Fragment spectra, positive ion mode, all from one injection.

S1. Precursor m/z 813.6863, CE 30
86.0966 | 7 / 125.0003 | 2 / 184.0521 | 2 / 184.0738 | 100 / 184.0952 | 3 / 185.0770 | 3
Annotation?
Level 3: SM 42:2;O2 | C47H93N2O6P | [M+H]+. Retention 5.3 min.
Peak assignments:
- m/z 86.0966 C5H12N+
- m/z 184.0738 C5H15NO4P+

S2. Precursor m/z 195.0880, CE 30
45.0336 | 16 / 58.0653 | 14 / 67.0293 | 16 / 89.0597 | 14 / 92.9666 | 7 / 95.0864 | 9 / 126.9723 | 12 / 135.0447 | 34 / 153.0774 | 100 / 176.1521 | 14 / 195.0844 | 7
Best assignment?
Composition C8H11N4O2+; not identified further. Estimated probability 0.93. Retention 5.4 min.
Peak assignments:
- m/z 45.0336 C2H5O+
- m/z 58.0653 C3H8N+
- m/z 67.0293 C3H3N2+
- m/z 153.0774 C6H9N4O+

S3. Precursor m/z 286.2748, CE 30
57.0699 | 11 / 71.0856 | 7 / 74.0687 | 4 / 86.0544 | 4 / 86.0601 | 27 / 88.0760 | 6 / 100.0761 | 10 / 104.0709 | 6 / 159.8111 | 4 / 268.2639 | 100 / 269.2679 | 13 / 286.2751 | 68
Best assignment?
Ion C17H36NO2+, likely [M+H]+ of C17H35NO2; structure open. Estimated probability 0.88. Retention 5.4 min.
Peak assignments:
- m/z 57.0699 C4H9+
- m/z 71.0856 C5H11+
- m/z 86.0601 C4H8NO+
- m/z 88.0760 C4H10NO+
- m/z 100.0761 C5H10NO+
- m/z 104.0709 C4H10NO2+
- m/z 268.2639 C17H34NO+
- m/z 286.2751 C17H36NO2+ precursor

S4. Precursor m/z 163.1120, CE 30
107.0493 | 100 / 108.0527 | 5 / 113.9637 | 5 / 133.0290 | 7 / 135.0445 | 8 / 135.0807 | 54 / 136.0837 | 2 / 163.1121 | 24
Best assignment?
Composition C11H15O+; not identified further. Estimated probability 1.00. Retention 5.4 min.
Peak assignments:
- m/z 107.0493 C7H7O+
- m/z 135.0807 C9H11O+
- m/z 163.1121 C11H15O+ precursor
Structure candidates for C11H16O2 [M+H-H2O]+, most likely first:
- 1-(4-ethoxyphenyl)propan-1-ol, CCOc1ccc(C(O)CC)cc1: 0.18
- something else: 0.82

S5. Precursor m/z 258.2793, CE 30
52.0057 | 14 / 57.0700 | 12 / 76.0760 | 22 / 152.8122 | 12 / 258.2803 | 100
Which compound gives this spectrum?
Composition C16H36NO+; not identified further. Estimated probability 0.95. Retention 5.4 min.
Peak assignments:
- m/z 57.0700 C4H9+
- m/z 76.0760 C3H10NO+
- m/z 258.2803 C16H36NO+ precursor
Structure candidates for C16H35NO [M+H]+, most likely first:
- N-(2-methoxyethyl)tridecan-6-amine, CCCCCCCC(CCCCC)NCCOC: 0.07
- 1-(tridecylamino)propan-2-ol, CCCCCCCCCCCCCNCC(C)O: 0.03
- something else: 0.90

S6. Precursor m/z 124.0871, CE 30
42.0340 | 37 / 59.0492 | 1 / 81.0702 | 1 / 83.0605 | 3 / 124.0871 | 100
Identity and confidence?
Ion C6H10N3+, likely [M+H]+ of C6H9N3; structure open. Estimated probability 0.92. Retention 5.4 min.
Peak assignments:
- m/z 42.0340 C2H4N+
- m/z 83.0605 C4H7N2+
- m/z 124.0871 C6H10N3+ precursor
Structure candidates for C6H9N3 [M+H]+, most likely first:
- 2,4,6-trimethyl-1,3,5-triazine, Cc1nc(C)nc(C)n1: 0.43
- 3,3'-Iminobispropanenitrile, N#CCCNCCC#N: 0.10
- 2,5-dimethylpyrimidin-4-amine, Cc1ncc(C)c(N)n1: 0.03
- something else: 0.44

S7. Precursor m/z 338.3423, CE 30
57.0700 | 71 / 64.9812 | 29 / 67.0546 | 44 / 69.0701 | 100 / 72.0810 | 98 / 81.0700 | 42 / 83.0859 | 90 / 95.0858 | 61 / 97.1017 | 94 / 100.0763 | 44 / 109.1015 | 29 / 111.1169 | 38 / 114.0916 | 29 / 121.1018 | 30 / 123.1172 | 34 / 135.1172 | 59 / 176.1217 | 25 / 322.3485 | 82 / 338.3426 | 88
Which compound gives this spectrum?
Ion C22H44NO+, likely [M+H]+ of C22H43NO; structure open. Estimated probability 0.72. Retention 5.4 min.
Peak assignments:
- m/z 57.0700 C4H9+
- m/z 67.0546 C5H7+
- m/z 69.0701 C5H9+
- m/z 72.0810 C4H10N+
- m/z 81.0700 C6H9+
- m/z 83.0859 C6H11+
- m/z 95.0858 C7H11+
- m/z 97.1017 C7H13+
- m/z 100.0763 C5H10NO+
- m/z 109.1015 C8H13+
- m/z 111.1169 C8H15+
- m/z 114.0916 C6H12NO+
- m/z 121.1018 C9H13+
- m/z 123.1172 C9H15+
- m/z 135.1172 C10H15+
- m/z 338.3426 C22H44NO+ precursor

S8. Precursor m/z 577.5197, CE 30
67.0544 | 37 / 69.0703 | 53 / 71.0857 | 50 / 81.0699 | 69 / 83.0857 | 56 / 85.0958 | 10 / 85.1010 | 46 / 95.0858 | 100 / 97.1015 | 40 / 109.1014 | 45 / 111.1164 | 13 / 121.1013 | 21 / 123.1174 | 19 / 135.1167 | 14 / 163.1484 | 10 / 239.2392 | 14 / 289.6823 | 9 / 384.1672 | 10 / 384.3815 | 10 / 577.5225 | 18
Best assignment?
Composition C37H69O4+; not identified further. Estimated probability 1.00. Retention 5.4 min.
Peak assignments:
- m/z 67.0544 C5H7+
- m/z 69.0703 C5H9+
- m/z 71.0857 C5H11+
- m/z 81.0699 C6H9+
- m/z 83.0857 C6H11+
- m/z 85.1010 C6H13+
- m/z 95.0858 C7H11+
- m/z 97.1015 C7H13+
- m/z 109.1014 C8H13+
- m/z 111.1164 C8H15+
- m/z 121.1013 C9H13+
- m/z 123.1174 C9H15+
- m/z 135.1167 C10H15+
- m/z 163.1484 C12H19+
- m/z 577.5225 C37H69O4+ precursor

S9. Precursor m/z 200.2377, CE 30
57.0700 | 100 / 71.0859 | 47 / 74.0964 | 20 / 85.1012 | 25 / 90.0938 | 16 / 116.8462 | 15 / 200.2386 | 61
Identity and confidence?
Composition C13H30N+; not identified further. Estimated probability 1.00. Retention 5.4 min.
Peak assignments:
- m/z 57.0700 C4H9+
- m/z 71.0859 C5H11+
- m/z 74.0964 C4H12N+
- m/z 85.1012 C6H13+
- m/z 200.2386 C13H30N+ precursor

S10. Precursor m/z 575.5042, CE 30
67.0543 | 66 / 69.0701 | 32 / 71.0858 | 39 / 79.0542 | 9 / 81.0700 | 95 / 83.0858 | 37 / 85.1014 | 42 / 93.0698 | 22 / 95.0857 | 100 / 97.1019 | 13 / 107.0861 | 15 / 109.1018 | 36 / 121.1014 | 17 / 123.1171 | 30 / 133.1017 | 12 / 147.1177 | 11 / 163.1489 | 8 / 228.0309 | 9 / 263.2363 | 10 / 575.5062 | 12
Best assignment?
Ion C37H67O4+, likely [M+H-H2O]+ of C37H68O5; structure open. Estimated probability 0.92. Retention 5.4 min.
Peak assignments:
- m/z 67.0543 C5H7+
- m/z 69.0701 C5H9+
- m/z 71.0858 C5H11+
- m/z 79.0542 C6H7+
- m/z 81.0700 C6H9+
- m/z 83.0858 C6H11+
- m/z 85.1014 C6H13+
- m/z 93.0698 C7H9+
- m/z 95.0857 C7H11+
- m/z 97.1019 C7H13+
- m/z 107.0861 C8H11+
- m/z 109.1018 C8H13+
- m/z 121.1014 C9H13+
- m/z 123.1171 C9H15+
- m/z 133.1017 C10H13+
- m/z 147.1177 C11H15+
- m/z 163.1489 C12H19+
- m/z 575.5062 C37H67O4+ precursor

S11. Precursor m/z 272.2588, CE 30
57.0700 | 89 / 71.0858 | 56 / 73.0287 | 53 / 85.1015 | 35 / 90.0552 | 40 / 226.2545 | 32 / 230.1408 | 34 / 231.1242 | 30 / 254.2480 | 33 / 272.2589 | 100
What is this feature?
Composition C16H34NO2+; not identified further. Estimated probability 0.99. Retention 5.4 min.
Peak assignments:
- m/z 57.0700 C4H9+
- m/z 71.0858 C5H11+
- m/z 73.0287 C3H5O2+
- m/z 85.1015 C6H13+
- m/z 90.0552 C3H8NO2+
- m/z 254.2480 C16H32NO+
- m/z 272.2589 C16H34NO2+ precursor

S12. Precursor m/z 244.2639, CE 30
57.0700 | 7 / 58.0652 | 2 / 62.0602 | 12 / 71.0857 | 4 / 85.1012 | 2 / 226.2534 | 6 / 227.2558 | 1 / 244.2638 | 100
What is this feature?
Composition C15H34NO+; not identified further. Estimated probability 1.00. Retention 5.4 min.
Peak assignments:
- m/z 57.0700 C4H9+
- m/z 58.0652 C3H8N+
- m/z 62.0602 C2H8NO+
- m/z 71.0857 C5H11+
- m/z 85.1012 C6H13+
- m/z 226.2534 C15H32N+
- m/z 244.2638 C15H34NO+ precursor

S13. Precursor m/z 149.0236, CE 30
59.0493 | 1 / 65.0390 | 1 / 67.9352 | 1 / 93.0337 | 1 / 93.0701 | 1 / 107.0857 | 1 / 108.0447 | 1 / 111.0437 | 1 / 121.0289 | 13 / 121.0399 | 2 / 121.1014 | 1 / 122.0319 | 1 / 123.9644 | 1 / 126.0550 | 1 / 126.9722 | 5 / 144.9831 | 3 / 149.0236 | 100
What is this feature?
Composition C8H5O3+; not identified further. Possibly formed in the source. Estimated probability 1.00. Retention 5.4 min.
Peak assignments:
- m/z 65.0390 C5H5+
- m/z 93.0337 C6H5O+
- m/z 121.0289 C7H5O2+
- m/z 149.0236 C8H5O3+ precursor

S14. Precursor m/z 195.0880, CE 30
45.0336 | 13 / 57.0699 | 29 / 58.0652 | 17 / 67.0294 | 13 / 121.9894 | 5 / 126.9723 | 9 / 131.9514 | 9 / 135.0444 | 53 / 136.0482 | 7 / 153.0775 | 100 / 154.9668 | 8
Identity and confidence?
Composition C8H11N4O2+; not identified further. Estimated probability 0.93. Retention 5.4 min.
Peak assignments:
- m/z 45.0336 C2H5O+
- m/z 57.0699 C4H9+
- m/z 58.0652 C3H8N+
- m/z 67.0294 C3H3N2+
- m/z 153.0775 C6H9N4O+

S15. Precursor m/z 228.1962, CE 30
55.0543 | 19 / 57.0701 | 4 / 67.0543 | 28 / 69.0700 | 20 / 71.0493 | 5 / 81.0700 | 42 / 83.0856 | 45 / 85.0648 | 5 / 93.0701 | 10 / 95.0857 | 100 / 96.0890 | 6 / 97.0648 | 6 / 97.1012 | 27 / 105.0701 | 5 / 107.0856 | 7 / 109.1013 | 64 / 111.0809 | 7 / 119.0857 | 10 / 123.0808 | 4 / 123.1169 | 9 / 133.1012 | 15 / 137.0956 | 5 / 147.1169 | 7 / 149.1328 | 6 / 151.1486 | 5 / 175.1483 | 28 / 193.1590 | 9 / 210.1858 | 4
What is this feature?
Composition C13H26NO2+; not identified further. Likely class: Fatty Acyls. Estimated probability 1.00. Retention 5.4 min.
Peak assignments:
- m/z 55.0543 C4H7+
- m/z 57.0701 C4H9+
- m/z 67.0543 C5H7+
- m/z 69.0700 C5H9+
- m/z 71.0493 C4H7O+
- m/z 81.0700 C6H9+
- m/z 83.0856 C6H11+
- m/z 85.0648 C5H9O+
- m/z 93.0701 C7H9+
- m/z 95.0857 C7H11+
- m/z 97.0648 C6H9O+
- m/z 97.1012 C7H13+
- m/z 105.0701 C8H9+
- m/z 107.0856 C8H11+
- m/z 109.1013 C8H13+
- m/z 111.0809 C7H11O+
- m/z 119.0857 C9H11+
- m/z 123.0808 C8H11O+
- m/z 123.1169 C9H15+
- m/z 133.1012 C10H13+
- m/z 147.1169 C11H15+
- m/z 149.1328 C11H17+
- m/z 151.1486 C11H19+
- m/z 175.1483 C13H19+
- m/z 193.1590 C13H21O+
- m/z 210.1858 C13H24NO+

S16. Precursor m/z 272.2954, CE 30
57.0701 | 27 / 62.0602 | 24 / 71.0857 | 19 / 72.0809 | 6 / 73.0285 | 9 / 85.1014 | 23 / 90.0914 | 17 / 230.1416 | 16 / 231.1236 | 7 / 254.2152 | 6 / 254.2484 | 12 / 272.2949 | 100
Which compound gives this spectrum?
Ion C17H38NO+, likely [M+H]+ of C17H37NO; structure open. Estimated probability 0.98. Retention 5.4 min.
Peak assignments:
- m/z 57.0701 C4H9+
- m/z 62.0602 C2H8NO+
- m/z 71.0857 C5H11+
- m/z 72.0809 C4H10N+
- m/z 85.1014 C6H13+
- m/z 90.0914 C4H12NO+
- m/z 272.2949 C17H38NO+ precursor
Structure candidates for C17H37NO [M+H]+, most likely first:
- CCCCCCCCCCCCCC(C)NCCO (in silico): 0.17
- something else: 0.83

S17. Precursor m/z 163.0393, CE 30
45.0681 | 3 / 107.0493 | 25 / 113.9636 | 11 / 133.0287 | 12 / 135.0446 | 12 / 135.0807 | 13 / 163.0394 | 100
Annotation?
Composition C9H7O3+; not identified further. Estimated probability 1.00. Retention 5.4 min.
Peak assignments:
- m/z 107.0493 C7H7O+
- m/z 133.0287 C8H5O2+
- m/z 135.0446 C8H7O2+
- m/z 163.0394 C9H7O3+ precursor

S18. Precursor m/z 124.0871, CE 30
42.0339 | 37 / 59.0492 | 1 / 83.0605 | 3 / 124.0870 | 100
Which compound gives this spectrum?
Ion C6H10N3+, likely [M+H]+ of C6H9N3; structure open. Estimated probability 0.92. Retention 5.4 min.
Peak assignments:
- m/z 42.0339 C2H4N+
- m/z 83.0605 C4H7N2+
- m/z 124.0870 C6H10N3+ precursor
Structure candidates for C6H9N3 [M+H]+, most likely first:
- 2,4,6-trimethyl-1,3,5-triazine, Cc1nc(C)nc(C)n1: 0.43
- 3,3'-Iminobispropanenitrile, N#CCCNCCC#N: 0.10
- 2,5-dimethylpyrimidin-4-amine, Cc1ncc(C)c(N)n1: 0.03
- something else: 0.44

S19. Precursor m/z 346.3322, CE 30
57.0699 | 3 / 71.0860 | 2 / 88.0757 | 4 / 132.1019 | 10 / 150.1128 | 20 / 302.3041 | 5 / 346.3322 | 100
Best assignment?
Composition C20H44NO3+; not identified further. Estimated probability 1.00. Retention 5.4 min.
Peak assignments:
- m/z 57.0699 C4H9+
- m/z 71.0860 C5H11+
- m/z 88.0757 C4H10NO+
- m/z 132.1019 C6H14NO2+
- m/z 150.1128 C6H16NO3+
- m/z 346.3322 C20H44NO3+ precursor

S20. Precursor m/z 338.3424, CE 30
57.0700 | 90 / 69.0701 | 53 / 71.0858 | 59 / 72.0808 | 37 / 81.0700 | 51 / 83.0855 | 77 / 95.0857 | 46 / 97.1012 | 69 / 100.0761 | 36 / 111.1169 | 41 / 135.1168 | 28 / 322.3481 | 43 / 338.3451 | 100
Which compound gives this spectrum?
Tentative: FA 22:1 amide (C22H43NO, [M+H]+). Double-bond position and branching are not determined. Retention 5.4 min.
Peak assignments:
- m/z 57.0700 C4H9+
- m/z 69.0701 C5H9+
- m/z 71.0858 C5H11+
- m/z 81.0700 C6H9+
- m/z 83.0855 C6H11+
- m/z 95.0857 C7H11+
- m/z 97.1012 C7H13+
- m/z 100.0761 C5H10NO+
- m/z 111.1169 C8H15+
- m/z 135.1168 C10H15+
- m/z 338.3451 C22H44NO+ precursor

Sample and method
Species: Thermus thermophilus
MS platform: Thermo Orbitrap Exploris 120
This injection: material: sterilized milk culture; method: positive ion mode; treatment: thermophilic isolate inoculated, 55 C for 48 hours; strain: isolate AR1; group: thermophile; chromatography: Reversed phase; ACQUITY UPLC HSS T3 (150 x 2.1mm,1.8um)
Study: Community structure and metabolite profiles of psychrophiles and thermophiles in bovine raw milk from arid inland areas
